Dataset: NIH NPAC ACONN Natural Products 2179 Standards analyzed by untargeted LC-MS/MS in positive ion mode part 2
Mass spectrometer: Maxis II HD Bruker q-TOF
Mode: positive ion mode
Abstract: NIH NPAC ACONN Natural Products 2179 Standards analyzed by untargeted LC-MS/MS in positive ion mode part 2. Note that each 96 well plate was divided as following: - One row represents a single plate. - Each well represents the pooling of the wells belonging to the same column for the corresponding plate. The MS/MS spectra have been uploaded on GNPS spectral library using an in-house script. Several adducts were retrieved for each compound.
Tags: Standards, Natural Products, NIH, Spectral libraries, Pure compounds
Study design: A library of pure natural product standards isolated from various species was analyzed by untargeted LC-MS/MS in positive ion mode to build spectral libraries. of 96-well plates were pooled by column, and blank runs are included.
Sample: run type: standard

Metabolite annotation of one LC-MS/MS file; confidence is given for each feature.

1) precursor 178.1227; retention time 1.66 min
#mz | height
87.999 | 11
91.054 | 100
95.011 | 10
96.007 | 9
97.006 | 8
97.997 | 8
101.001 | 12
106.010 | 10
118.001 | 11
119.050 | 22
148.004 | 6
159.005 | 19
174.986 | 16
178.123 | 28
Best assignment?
Ion formula C11H16NO+; adduct and structure open.

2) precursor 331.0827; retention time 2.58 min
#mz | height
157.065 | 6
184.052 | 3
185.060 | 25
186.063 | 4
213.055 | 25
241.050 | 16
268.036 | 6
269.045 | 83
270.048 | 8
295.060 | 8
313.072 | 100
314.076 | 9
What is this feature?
Ion formula C17H15O7+; adduct and structure open.

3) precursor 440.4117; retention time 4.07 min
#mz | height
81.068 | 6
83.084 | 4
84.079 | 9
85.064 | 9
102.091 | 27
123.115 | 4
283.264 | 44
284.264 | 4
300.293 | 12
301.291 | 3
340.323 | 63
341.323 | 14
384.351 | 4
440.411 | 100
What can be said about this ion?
C27H54NO3+; most likely C27H53NO3 as [M+H]+. No structure assigned.
Possible structures for C27H53NO3 [M+H]+ (probability): CCCCCCCCCCCCCCCC(=O)OCCN1C(C)(C)CC(O)CC1(C)C (in silico) 20% | something else 80%
